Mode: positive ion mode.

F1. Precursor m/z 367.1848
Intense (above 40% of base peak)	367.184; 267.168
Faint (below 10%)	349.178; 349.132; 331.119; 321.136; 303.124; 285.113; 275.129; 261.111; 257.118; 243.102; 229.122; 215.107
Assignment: Ion C16H28N2NaO6+, likely [M+Na]+ of C16H28N2O6; structure open. This ion alone may not settle the call. (p = 0.90). tR 4.0 min.
Peak assignments: 215.107 C14H15O2+; 267.168 C12H24N2NaO3+; 367.184 C16H28N2NaO6+ precursor

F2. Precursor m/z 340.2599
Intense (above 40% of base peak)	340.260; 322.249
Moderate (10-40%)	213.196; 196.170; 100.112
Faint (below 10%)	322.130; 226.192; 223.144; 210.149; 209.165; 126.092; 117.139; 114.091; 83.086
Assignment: Ion C18H34N3O3+, likely [M+H]+ of C18H33N3O3; structure open. Class: Lactams. (p = 0.92). tR 4.0 min.
Possible structures for C18H33N3O3 [M+H]+ (probability): O=C1CCCCCNC(=O)CCCCC(=O)NCCCCCCN1 (in silico), p=17%; O=C1CCCCCNC(=O)CCCCCNC(=O)CCCCCN1, p=12%; something else, p=71%
Peak assignments: 100.112 C6H14N+; 114.091 C6H12NO+; 196.170 C12H22NO+; 209.165 C12H21N2O+; 210.149 C12H20NO2+; 213.196 C12H25N2O+; 223.144 C12H19N2O2+; 226.192 C12H24N3O+; 322.249 C18H32N3O2+ (H2O lost); 340.260 C18H34N3O3+ precursor

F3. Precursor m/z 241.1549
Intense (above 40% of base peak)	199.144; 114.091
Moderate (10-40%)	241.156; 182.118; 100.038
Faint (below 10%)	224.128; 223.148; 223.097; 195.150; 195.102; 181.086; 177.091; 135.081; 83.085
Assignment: Ion C12H21N2O3+, likely [M+H]+ of C12H20N2O3; structure open. (p = 0.76). tR 4.0 min.
Peak assignments: 114.091 C6H12NO+; 135.081 C9H11O+; 177.091 C11H13O2+ (CH8N2O lost); 181.086 C10H13O3+ (C2H8N2 lost); 182.118 C10H16NO2+ (C2H5NO lost); 195.102 C11H15O3+ (CH6N2 lost); 195.150 C11H19N2O+ (CH2O2 lost); 199.144 C10H19N2O2+ (C2H2O lost); 224.128 C12H18NO3+ (NH3 lost); 241.156 C12H21N2O3+ precursor

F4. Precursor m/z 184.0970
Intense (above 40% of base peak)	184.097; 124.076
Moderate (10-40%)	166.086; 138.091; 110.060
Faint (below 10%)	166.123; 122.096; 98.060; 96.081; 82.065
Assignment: The ion is C9H14NO3+. (p = 1.00). tR 4.0 min.
Peak assignments: 98.060 C5H8NO+ (C4H6O2 lost); 110.060 C6H8NO+ (C3H6O2 lost); 124.076 C7H10NO+ (C2H4O2 lost); 138.091 C8H12NO+ (CH2O2 lost); 166.086 C9H12NO2+ (H2O lost); 184.097 C9H14NO3+ precursor

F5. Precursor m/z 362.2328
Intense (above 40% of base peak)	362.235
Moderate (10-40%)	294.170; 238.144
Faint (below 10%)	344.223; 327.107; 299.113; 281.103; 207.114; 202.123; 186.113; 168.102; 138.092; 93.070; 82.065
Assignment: Ion C21H32NO4+, likely [M+H]+ of C21H31NO4; structure open. (p = 0.80). tR 4.1 min.
Peak assignments: 82.065 C5H8N+; 93.070 C7H9+; 138.092 C8H12NO+; 168.102 C9H14NO2+; 186.113 C9H16NO3+; 202.123 C13H16NO+; 238.144 C13H20NO3+; 294.170 C16H24NO4+ (C5H8 lost); 344.223 C21H30NO3+ (H2O lost); 362.235 C21H32NO4+ precursor

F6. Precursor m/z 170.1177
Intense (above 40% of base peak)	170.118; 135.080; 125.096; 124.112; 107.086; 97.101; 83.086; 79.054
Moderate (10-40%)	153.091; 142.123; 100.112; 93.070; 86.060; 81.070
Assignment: The ion is C9H16NO2+. (p = 1.00). tR 4.1 min.
Peak assignments: 79.054 C6H7+ (C3H9NO2 lost); 81.070 C6H9+ (C3H7NO2 lost); 83.086 C6H11+ (C3H5NO2 lost); 86.060 C4H8NO+ (C5H8O lost); 93.070 C7H9+ (C2H7NO2 lost); 97.101 C7H13+ (C2H3NO2 lost); 100.112 C6H14N+ (C3H2O2 lost); 107.086 C8H11+ (CH5NO2 lost); 124.112 C8H14N+ (CH2O2 lost); 125.096 C8H13O+ (CH3NO lost); 135.080 C9H11O+ (H2O + NH3 lost); 142.123 C8H16NO+ (CO lost); 153.091 C9H13O2+ (NH3 lost); 170.118 C9H16NO2+ precursor

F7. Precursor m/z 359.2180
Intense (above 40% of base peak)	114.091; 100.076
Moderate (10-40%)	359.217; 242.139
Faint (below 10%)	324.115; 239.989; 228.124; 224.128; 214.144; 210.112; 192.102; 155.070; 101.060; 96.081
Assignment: Ion C17H31N2O6+, likely [M+H]+ of C17H30N2O6; structure open. (p = 0.95). tR 4.1 min.
Possible structures for C17H30N2O6 [M+H]+ (probability): O=C(O)CCCCCNC(=O)CCCCC(=O)NCCCCC(=O)O (in silico), p=15%; something else, p=85%
Peak assignments: 100.076 C5H10NO+; 101.060 C5H9O2+; 114.091 C6H12NO+; 192.102 C11H14NO2+; 224.128 C12H18NO3+; 228.124 C11H18NO4+; 242.139 C12H20NO4+; 359.217 C17H31N2O6+ precursor

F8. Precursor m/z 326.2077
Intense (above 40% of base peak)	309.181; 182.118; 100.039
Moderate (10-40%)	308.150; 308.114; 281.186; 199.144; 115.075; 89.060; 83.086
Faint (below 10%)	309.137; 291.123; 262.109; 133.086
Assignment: The ion is C16H28N3O4+. (p = 0.98). tR 4.1 min.
Peak assignments: 83.086 C6H11+; 100.039 C4H6NO2+; 115.075 C6H11O2+; 182.118 C10H16NO2+; 199.144 C10H19N2O2+; 281.186 C15H25N2O3+ (CH3NO lost); 309.181 C16H25N2O4+ (NH3 lost)

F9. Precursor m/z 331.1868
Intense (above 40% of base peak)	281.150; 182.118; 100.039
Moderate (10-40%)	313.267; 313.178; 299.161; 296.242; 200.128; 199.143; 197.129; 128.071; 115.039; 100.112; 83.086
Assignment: Ion C15H27N2O6+, likely [M+H]+ of C15H26N2O6; structure open. (p = 0.94). tR 4.1 min.
Peak assignments: 83.086 C6H11+; 100.039 C4H6NO2+; 100.112 C6H14N+; 115.039 C5H7O3+; 128.071 C6H10NO2+; 182.118 C10H16NO2+; 197.129 C10H17N2O2+; 200.128 C10H18NO3+; 281.150 C14H21N2O4+ (CH6O2 lost); 299.161 C14H23N2O5+ (CH4O lost)

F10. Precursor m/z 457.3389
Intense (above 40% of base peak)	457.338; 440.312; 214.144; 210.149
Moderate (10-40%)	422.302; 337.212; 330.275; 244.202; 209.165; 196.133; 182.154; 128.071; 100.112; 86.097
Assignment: Ion C23H45N4O5+, likely [M+H]+ of C23H44N4O5; structure open. (p = 0.86). tR 4.1 min.
Peak assignments: 86.097 C5H12N+; 100.112 C6H14N+; 128.071 C6H10NO2+; 182.154 C11H20NO+; 196.133 C11H18NO2+; 209.165 C12H21N2O+; 210.149 C12H20NO2+; 214.144 C11H20NO3+; 244.202 C12H26N3O2+; 330.275 C17H36N3O3+; 422.302 C23H40N3O4+ (H2O + NH3 lost); 440.312 C23H42N3O5+ (NH3 lost); 457.338 C23H45N4O5+ precursor

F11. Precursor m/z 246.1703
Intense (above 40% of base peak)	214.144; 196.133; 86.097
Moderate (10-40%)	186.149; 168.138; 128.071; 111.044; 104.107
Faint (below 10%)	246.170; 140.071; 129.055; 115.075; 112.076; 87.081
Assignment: The ion is C12H24NO4+. (p = 1.00). tR 4.2 min.
Peak assignments: 86.097 C5H12N+; 87.081 C5H11O+; 104.107 C5H14NO+; 111.044 C6H7O2+; 112.076 C6H10NO+; 115.075 C6H11O2+; 128.071 C6H10NO2+; 129.055 C6H9O3+; 168.138 C10H18NO+ (C2H6O3 lost); 186.149 C10H20NO2+ (C2H4O2 lost); 196.133 C11H18NO2+ (CH6O2 lost); 214.144 C11H20NO3+ (CH4O lost); 246.170 C12H24NO4+ precursor

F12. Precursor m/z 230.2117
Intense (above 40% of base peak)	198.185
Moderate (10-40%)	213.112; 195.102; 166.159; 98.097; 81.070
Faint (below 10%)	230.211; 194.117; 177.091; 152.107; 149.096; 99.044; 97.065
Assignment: The ion is C13H28NO2+. (p = 0.95). tR 4.2 min.
Peak assignments: 81.070 C6H9+; 97.065 C6H9O+; 98.097 C6H12N+; 99.044 C5H7O2+; 166.159 C11H20N+ (C2H8O2 lost); 198.185 C12H24NO+ (CH4O lost); 230.211 C13H28NO2+ precursor

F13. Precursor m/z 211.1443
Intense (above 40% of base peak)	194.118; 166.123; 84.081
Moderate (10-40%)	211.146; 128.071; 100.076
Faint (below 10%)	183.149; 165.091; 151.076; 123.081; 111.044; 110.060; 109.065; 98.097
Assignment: Ion C11H19N2O2+, likely [M+H]+ of C11H18N2O2; structure open. (p = 0.71). tR 4.2 min.
Peak assignments: 84.081 C5H10N+; 98.097 C6H12N+; 100.076 C5H10NO+; 109.065 C7H9O+; 110.060 C6H8NO+; 111.044 C6H7O2+; 128.071 C6H10NO2+ (C5H9N lost); 151.076 C9H11O2+ (C2H8N2 lost); 165.091 C10H13O2+ (CH6N2 lost); 166.123 C10H16NO+ (CH3NO lost); 183.149 C10H19N2O+ (CO lost); 194.118 C11H16NO2+ (NH3 lost); 211.146 C11H19N2O2+ precursor

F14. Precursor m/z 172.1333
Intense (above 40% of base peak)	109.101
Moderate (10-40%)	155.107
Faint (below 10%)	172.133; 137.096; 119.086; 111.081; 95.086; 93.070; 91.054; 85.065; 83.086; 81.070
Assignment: Ion C9H18NO2+, likely [M+NH4]+ of C9H14O2; structure open. (p = 0.83). tR 4.2 min.
Peak assignments: 81.070 C6H9+ (C3H9NO2 lost); 83.086 C6H11+ (C3H7NO2 lost); 95.086 C7H11+ (C2H7NO2 lost); 109.101 C8H13+ (CH5NO2 lost); 119.086 C9H11+ (2 H2O + NH3 lost); 137.096 C9H13O+ (H2O + NH3 lost); 155.107 C9H15O2+ (NH3 lost); 172.133 C9H18NO2+ precursor

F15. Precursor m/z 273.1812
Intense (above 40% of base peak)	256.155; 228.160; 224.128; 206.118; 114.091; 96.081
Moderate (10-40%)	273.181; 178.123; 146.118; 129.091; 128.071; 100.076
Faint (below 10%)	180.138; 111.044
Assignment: Ion C13H25N2O4+, likely [M+H]+ of C13H24N2O4; structure open. (p = 0.97). tR 4.2 min.
Possible structures for C13H24N2O4 [M+H]+ (probability): COC(=O)CCCCCNC(=O)CCCCC(N)=O (in silico), p=19%; something else, p=81%
Peak assignments: 96.081 C6H10N+; 100.076 C5H10NO+; 111.044 C6H7O2+; 114.091 C6H12NO+; 128.071 C6H10NO2+; 129.091 C7H13O2+; 146.118 C7H16NO2+; 178.123 C11H16NO+ (C2H9NO3 lost); 180.138 C11H18NO+ (C2H7NO3 lost); 206.118 C12H16NO2+ (CH9NO2 lost); 224.128 C12H18NO3+ (CH7NO lost); 228.160 C12H22NO3+ (CH3NO lost); 256.155 C13H22NO4+ (NH3 lost); 273.181 C13H25N2O4+ precursor

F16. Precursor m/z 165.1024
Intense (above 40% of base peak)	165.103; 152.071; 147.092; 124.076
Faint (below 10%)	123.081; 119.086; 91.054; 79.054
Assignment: The ion is C9H13N2O+. Class: Pyridines and derivatives. (p = 1.00). tR 4.2 min.
Peak assignments: 124.076 C7H10NO+ (C2H3N lost); 147.092 C9H11N2+ (H2O lost); 165.103 C9H13N2O+ precursor

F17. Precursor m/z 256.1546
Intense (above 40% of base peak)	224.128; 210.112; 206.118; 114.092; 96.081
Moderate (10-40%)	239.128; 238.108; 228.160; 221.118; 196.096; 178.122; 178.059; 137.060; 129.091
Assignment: The ion is C13H22NO4+. (p = 0.99) May be an in-source fragment of F15. tR 4.2 min.
Peak assignments: 96.081 C6H10N+; 114.092 C6H12NO+; 129.091 C7H13O2+; 137.060 C8H9O2+; 178.122 C11H16NO+ (C2H6O3 lost); 196.096 C10H14NO3+ (C3H8O lost); 206.118 C12H16NO2+ (CH6O2 lost); 210.112 C11H16NO3+ (C2H6O lost); 221.118 C13H17O3+ (H2O + NH3 lost); 224.128 C12H18NO3+ (CH4O lost); 228.160 C12H22NO3+ (CO lost); 239.128 C13H19O4+ (NH3 lost)

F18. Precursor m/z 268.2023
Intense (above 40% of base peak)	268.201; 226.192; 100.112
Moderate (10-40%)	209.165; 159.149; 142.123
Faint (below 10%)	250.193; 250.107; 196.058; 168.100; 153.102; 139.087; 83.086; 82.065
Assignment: Ion C14H26N3O2+, likely [M+H]+ of C14H25N3O2; structure open. (p = 0.97). tR 4.2 min.
Peak assignments: 82.065 C5H8N+; 83.086 C6H11+; 100.112 C6H14N+; 139.087 C7H11N2O+; 142.123 C8H16NO+; 153.102 C8H13N2O+; 159.149 C8H19N2O+; 209.165 C12H21N2O+ (C2H5NO lost); 226.192 C12H24N3O+ (C2H2O lost); 268.201 C14H26N3O2+ precursor

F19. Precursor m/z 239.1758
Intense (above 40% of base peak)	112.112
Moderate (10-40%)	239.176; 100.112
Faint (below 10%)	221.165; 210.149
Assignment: Ion C13H23N2O2+, likely [M+H]+ of C13H22N2O2; structure open. (p = 0.82). tR 4.3 min.
Peak assignments: 100.112 C6H14N+; 112.112 C7H14N+; 221.165 C13H21N2O+ (H2O lost); 239.176 C13H23N2O2+ precursor

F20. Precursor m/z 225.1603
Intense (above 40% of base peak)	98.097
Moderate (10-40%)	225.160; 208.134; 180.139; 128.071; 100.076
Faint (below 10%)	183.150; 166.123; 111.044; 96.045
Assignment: The ion is C12H21N2O2+. (p = 0.99). tR 4.4 min.
Peak assignments: 98.097 C6H12N+; 100.076 C5H10NO+; 111.044 C6H7O2+; 128.071 C6H10NO2+ (C6H11N lost); 180.139 C11H18NO+ (CH3NO lost); 208.134 C12H18NO2+ (NH3 lost); 225.160 C12H21N2O2+ precursor

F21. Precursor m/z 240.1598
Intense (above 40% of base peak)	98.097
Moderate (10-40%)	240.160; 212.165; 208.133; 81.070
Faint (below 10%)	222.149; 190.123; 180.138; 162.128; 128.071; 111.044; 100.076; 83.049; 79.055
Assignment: The ion is C13H22NO3+. (p = 1.00). tR 4.4 min.
Peak assignments: 81.070 C6H9+; 98.097 C6H12N+; 111.044 C6H7O2+; 180.138 C11H18NO+ (C2H4O2 lost); 208.133 C12H18NO2+ (CH4O lost); 212.165 C12H22NO2+ (CO lost); 222.149 C13H20NO2+ (H2O lost); 240.160 C13H22NO3+ precursor

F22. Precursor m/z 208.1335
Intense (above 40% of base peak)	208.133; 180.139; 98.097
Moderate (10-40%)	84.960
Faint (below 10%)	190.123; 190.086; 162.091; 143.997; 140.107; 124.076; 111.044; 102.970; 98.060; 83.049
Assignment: The ion is C12H18NO2+. (p = 0.99) Possibly an in-source product of F20. tR 4.4 min.
Peak assignments: 98.097 C6H12N+; 111.044 C6H7O2+ (C6H11N lost); 124.076 C7H10NO+ (C5H8O lost); 140.107 C8H14NO+ (C4H4O lost); 180.139 C11H18NO+ (CO lost); 208.133 C12H18NO2+ precursor

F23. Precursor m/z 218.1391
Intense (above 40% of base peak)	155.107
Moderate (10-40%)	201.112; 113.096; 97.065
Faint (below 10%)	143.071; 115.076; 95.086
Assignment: The ion is C10H20NO4+. (p = 1.00). tR 4.4 min.
Peak assignments: 95.086 C7H11+; 97.065 C6H9O+; 113.096 C7H13O+; 115.076 C6H11O2+; 143.071 C7H11O3+ (C3H9NO lost); 155.107 C9H15O2+ (CH5NO2 lost); 201.112 C10H17O4+ (NH3 lost)

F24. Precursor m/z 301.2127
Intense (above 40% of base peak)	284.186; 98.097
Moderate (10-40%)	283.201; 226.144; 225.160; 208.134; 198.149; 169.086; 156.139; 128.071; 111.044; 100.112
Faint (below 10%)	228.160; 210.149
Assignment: The ion is C15H29N2O4+. (p = 0.98). tR 4.4 min.
Peak assignments: 98.097 C6H12N+; 100.112 C6H14N+; 111.044 C6H7O2+; 128.071 C6H10NO2+; 156.139 C9H18NO+; 169.086 C9H13O3+; 198.149 C11H20NO2+; 208.134 C12H18NO2+ (C3H11NO2 lost); 210.149 C12H20NO2+ (C3H9NO2 lost); 225.160 C12H21N2O2+ (C3H8O2 lost); 226.144 C12H20NO3+ (C3H9NO lost); 228.160 C12H22NO3+ (C3H7NO lost); 283.201 C15H27N2O3+ (H2O lost); 284.186 C15H26NO4+ (NH3 lost)

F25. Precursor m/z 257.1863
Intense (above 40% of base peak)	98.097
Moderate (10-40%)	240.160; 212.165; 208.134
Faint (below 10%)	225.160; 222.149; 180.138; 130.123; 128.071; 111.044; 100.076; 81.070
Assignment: The ion is C13H25N2O3+. (p = 1.00). tR 4.4 min.
Peak assignments: 81.070 C6H9+; 98.097 C6H12N+; 100.076 C5H10NO+; 111.044 C6H7O2+; 128.071 C6H10NO2+; 180.138 C11H18NO+ (C2H7NO2 lost); 208.134 C12H18NO2+ (CH7NO lost); 212.165 C12H22NO2+ (CH3NO lost); 222.149 C13H20NO2+ (H2O + NH3 lost); 225.160 C12H21N2O2+ (CH4O lost); 240.160 C13H22NO3+ (NH3 lost)

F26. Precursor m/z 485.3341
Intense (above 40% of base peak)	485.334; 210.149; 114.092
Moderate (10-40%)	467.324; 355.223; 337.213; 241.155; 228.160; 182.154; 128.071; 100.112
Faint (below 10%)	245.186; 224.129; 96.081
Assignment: Ion C24H45N4O6+, likely [M+H]+ of C24H44N4O6; structure open. (p = 0.99). tR 4.4 min.
Peak assignments: 96.081 C6H10N+; 100.112 C6H14N+; 114.092 C6H12NO+; 128.071 C6H10NO2+; 182.154 C11H20NO+; 210.149 C12H20NO2+; 224.129 C12H18NO3+; 228.160 C12H22NO3+; 241.155 C12H21N2O3+; 245.186 C12H25N2O3+; 337.213 C18H29N2O4+; 355.223 C18H31N2O5+; 467.324 C24H43N4O5+ (H2O lost); 485.334 C24H45N4O6+ precursor

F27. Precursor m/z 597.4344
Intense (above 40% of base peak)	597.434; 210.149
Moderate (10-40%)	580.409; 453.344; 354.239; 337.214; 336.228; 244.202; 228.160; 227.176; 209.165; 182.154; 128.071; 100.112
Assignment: Ion C30H57N6O6+, likely [M+H]+ of C30H56N6O6; structure open. Class: Fatty Acyls. (p = 0.95). tR 4.5 min.
Possible structures for C30H56N6O6 [M+H]+ (probability): NC(=O)CCCCC(=O)NCCCCCCNC(=O)CCCCC(=O)NCCCCCCNC(=O)CCCCC(N)=O (in silico), p=14%; something else, p=86%
Peak assignments: 100.112 C6H14N+; 128.071 C6H10NO2+; 182.154 C11H20NO+; 209.165 C12H21N2O+; 210.149 C12H20NO2+; 227.176 C12H23N2O2+; 228.160 C12H22NO3+; 244.202 C12H26N3O2+; 336.228 C18H30N3O3+; 337.214 C18H29N2O4+; 354.239 C18H32N3O4+; 453.344 C24H45N4O4+; 580.409 C30H54N5O6+ (NH3 lost); 597.434 C30H57N6O6+ precursor

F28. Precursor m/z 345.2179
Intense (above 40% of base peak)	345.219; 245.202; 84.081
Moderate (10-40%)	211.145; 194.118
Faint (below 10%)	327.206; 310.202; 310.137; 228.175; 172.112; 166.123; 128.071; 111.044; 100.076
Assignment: Ion C20H29N2O3+, likely [M+H]+ of C20H28N2O3; structure open. (p = 0.79). tR 4.5 min.
Peak assignments: 84.081 C5H10N+; 100.076 C5H10NO+; 111.044 C6H7O2+; 128.071 C6H10NO2+; 166.123 C10H16NO+; 194.118 C11H16NO2+; 211.145 C11H19N2O2+; 245.202 C16H25N2+; 345.219 C20H29N2O3+ precursor

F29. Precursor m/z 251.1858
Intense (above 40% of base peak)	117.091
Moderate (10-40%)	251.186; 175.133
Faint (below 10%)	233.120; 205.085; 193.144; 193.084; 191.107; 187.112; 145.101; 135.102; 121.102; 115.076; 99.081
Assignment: Ion C12H27O5+, likely [M+H]+ of C12H26O5; structure open. Class: Organooxygen compounds. (p = 0.99). tR 4.6 min.
Peak assignments: 99.081 C6H11O+; 117.091 C6H13O2+; 135.102 C6H15O3+; 175.133 C9H19O3+ (C3H8O2 lost); 251.186 C12H27O5+ precursor

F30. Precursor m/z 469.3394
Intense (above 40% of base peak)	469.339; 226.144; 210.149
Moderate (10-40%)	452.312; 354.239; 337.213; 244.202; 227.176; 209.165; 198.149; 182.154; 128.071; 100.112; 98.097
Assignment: Ion C24H45N4O5+, likely [M+H]+ of C24H44N4O5; structure open. Class: Fatty Acyls. (p = 0.97). tR 4.6 min.
Peak assignments: 98.097 C6H12N+; 100.112 C6H14N+; 128.071 C6H10NO2+; 182.154 C11H20NO+; 198.149 C11H20NO2+; 209.165 C12H21N2O+; 210.149 C12H20NO2+; 226.144 C12H20NO3+; 227.176 C12H23N2O2+; 244.202 C12H26N3O2+; 337.213 C18H29N2O4+; 354.239 C18H32N3O4+; 452.312 C24H42N3O5+ (NH3 lost); 469.339 C24H45N4O5+ precursor

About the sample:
Source given for the study: environmental samples
MS platform: Q Exactive
Preparation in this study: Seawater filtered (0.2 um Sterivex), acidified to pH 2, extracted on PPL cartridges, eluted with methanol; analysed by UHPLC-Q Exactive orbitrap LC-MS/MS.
Sample metadata: material: seawater dissolved organic matter extract; setting: dark incubation experiment; extract: PPL solid-phase extraction, methanol eluate
Study: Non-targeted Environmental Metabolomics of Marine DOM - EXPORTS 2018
